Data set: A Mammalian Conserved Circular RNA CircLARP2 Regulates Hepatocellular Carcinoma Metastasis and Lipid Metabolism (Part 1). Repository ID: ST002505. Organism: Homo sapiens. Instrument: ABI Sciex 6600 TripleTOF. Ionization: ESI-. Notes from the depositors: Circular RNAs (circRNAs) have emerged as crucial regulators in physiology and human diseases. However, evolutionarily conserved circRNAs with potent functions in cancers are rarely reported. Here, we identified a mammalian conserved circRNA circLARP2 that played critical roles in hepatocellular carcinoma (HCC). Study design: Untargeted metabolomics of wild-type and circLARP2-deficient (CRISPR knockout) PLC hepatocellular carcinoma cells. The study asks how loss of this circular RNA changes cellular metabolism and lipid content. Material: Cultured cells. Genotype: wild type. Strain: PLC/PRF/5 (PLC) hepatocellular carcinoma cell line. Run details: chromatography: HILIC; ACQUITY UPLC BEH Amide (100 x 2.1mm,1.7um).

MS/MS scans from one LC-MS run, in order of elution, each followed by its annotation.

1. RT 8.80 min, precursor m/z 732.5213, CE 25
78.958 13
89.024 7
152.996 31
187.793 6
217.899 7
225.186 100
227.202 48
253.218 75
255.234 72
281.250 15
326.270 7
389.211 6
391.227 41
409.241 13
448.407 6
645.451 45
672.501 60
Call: Ion formula probably C39H75NO9P-.
Peak formulas, by exact mass: 152.996 C3H6O5P-; 225.186 C14H25O2-; 227.202 C14H27O2-; 253.218 C16H29O2-; 255.234 C16H31O2-; 281.250 C18H33O2-; 326.270 C19H36NO3-; 389.211 C19H34O6P-; 391.227 C19H36O6P-; 645.451 C35H66O8P- (C4H9NO lost); 672.501 C37H71NO7P- (C2H4O2 lost)

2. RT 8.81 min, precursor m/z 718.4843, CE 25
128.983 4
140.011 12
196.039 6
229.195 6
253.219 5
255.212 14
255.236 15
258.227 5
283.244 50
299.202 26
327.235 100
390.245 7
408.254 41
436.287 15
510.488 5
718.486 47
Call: [M-H]- of PE O-36:7, C41H70NO7P.
Peak formulas, by exact mass: 140.011 C6H4O4-•; 196.039 C5H11NO5P-; 253.219 C16H29O2-; 255.212 C19H27-; 283.244 C21H31-; 299.202 C20H27O2-; 327.235 C22H31O2-; 390.245 C26H32NO2-; 408.254 C19H39NO6P-; 436.287 C28H38NO3-; 718.486 precursor

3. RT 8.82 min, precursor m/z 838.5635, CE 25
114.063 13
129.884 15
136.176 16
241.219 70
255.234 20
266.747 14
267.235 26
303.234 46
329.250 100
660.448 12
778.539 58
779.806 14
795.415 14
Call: Level 3: PC 37:5 | C45H80NO8P | [M+HCOO]-.
Peak formulas, by exact mass: 241.219 C15H29O2-; 255.234 C16H31O2-; 303.234 C20H31O2-; 329.250 C22H33O2-; 778.539 C44H77NO8P- (C2H4O2 lost)

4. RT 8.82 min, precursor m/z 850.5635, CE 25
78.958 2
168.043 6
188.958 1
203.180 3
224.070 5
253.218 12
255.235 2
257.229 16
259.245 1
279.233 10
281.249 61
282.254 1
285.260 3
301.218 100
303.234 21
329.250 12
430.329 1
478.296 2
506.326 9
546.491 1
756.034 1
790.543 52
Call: phosphatidylcholine; PC 18:1_20:5; C46H80NO8P; [M+HCOO]-.
Peak formulas, by exact mass: 168.043 C4H11NO4P-; 224.070 C7H15NO5P-; 253.218 C16H29O2-; 257.229 C19H29-; 279.233 C18H31O2-; 281.249 C18H33O2-; 301.218 C20H29O2-; 303.234 C20H31O2-; 329.250 C22H33O2-; 506.326 C25H49NO7P-; 790.543 C45H77NO8P- (C2H4O2 lost)

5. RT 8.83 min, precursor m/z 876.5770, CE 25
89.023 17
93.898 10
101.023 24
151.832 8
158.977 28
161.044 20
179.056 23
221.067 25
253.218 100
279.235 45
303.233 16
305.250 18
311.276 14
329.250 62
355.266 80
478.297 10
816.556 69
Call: [M+HCOO]- of PC 40:7, C48H82NO8P (rule-based lipid annotation).
Peak formulas, by exact mass: 179.056 C6H11O6-; 221.067 C8H13O7-; 253.218 C16H29O2-; 279.235 C18H31O2-; 303.233 C20H31O2-; 305.250 C20H33O2-; 311.276 C23H35-; 329.250 C22H33O2-; 355.266 C24H35O2-; 816.556 C47H79NO8P- (C2H4O2 lost)

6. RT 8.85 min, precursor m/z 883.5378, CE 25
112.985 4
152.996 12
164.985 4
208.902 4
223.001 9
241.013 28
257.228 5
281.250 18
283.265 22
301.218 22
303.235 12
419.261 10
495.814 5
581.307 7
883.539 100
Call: Level 3: PI 38:5 | C47H81O13P | [M-H]-.
Peak formulas, by exact mass: 152.996 C3H6O5P-; 241.013 C6H10O8P-; 257.228 C19H29-; 281.250 C18H33O2-; 283.265 C18H35O2-; 301.218 C20H29O2-; 303.235 C20H31O2-; 419.261 C28H35O3-; 883.539 precursor

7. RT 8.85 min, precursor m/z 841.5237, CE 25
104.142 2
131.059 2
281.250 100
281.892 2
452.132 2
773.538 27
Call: No annotation.

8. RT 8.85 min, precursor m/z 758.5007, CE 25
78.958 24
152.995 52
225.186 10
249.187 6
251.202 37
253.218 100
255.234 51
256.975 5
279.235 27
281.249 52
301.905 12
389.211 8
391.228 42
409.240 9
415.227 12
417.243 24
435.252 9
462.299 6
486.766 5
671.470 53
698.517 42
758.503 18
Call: Lipid: PS 34:2 (C40H74NO10P, [M-H]-).
Peak formulas, by exact mass: 225.186 C14H25O2-; 249.187 C16H25O2-; 251.202 C16H27O2-; 253.218 C16H29O2-; 255.234 C16H31O2-; 281.249 C18H33O2-; 389.211 C19H34O6P-; 391.228 C19H36O6P-; 409.240 C26H33O4-; 415.227 C21H36O6P-; 417.243 C21H38O6P-; 435.252 C21H40O7P-; 462.299 C23H45NO6P-; 758.503 precursor

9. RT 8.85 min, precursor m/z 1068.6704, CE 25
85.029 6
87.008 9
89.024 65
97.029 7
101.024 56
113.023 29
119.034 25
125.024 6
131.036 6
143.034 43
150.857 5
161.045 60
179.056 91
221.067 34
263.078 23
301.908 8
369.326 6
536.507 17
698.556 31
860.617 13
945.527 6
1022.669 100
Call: Ion formula C53H98NO20-; adduct and structure open. Likely class: Sphingolipids.
Peak formulas, by exact mass: 85.029 C4H5O2-; 97.029 C5H5O2-; 125.024 C6H5O3-; 131.036 C5H7O4-; 161.045 C6H9O5-; 179.056 C6H11O6-; 221.067 C8H13O7-; 263.078 C10H15O8-; 1022.669 C52H96NO18- (CH2O2 lost)

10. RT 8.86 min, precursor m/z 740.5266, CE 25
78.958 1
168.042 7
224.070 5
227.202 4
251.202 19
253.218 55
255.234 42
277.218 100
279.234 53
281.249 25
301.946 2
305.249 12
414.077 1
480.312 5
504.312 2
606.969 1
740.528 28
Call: Ion formula C41H75NO8P-; adduct and structure open. Likely class: Glycerophospholipids.
Peak formulas, by exact mass: 224.070 C7H15NO5P-; 227.202 C14H27O2-; 251.202 C16H27O2-; 253.218 C16H29O2-; 255.234 C16H31O2-; 277.218 C18H29O2-; 279.234 C18H31O2-; 281.249 C18H33O2-; 305.249 C20H33O2-; 480.312 C23H47NO7P-; 740.528 precursor

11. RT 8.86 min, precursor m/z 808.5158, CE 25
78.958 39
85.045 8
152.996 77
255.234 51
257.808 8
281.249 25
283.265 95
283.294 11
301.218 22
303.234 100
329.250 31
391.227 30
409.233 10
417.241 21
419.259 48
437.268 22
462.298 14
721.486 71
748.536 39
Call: Fragments are those of a phosphatidylserine. Mass fits PS 38:5, C44H76NO10P, as [M-H]-.
Peak formulas, by exact mass: 152.996 C3H6O5P-; 255.234 C16H31O2-; 281.249 C18H33O2-; 283.265 C18H35O2-; 301.218 C20H29O2-; 303.234 C20H31O2-; 329.250 C22H33O2-; 391.227 C19H36O6P-; 419.259 C21H40O6P-; 437.268 C21H42O7P-

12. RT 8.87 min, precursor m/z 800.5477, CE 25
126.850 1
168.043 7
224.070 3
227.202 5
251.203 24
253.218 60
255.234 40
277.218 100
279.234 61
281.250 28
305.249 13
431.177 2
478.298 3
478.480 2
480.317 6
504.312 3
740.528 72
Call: Lipid: PC 34:3 (C42H78NO8P, [M+HCOO]-).
Peak formulas, by exact mass: 227.202 C14H27O2-; 251.203 C16H27O2-; 253.218 C16H29O2-; 255.234 C16H31O2-; 277.218 C18H29O2-; 279.234 C18H31O2-; 281.250 C18H33O2-; 305.249 C20H33O2-; 740.528 C41H75NO8P- (C2H4O2 lost)
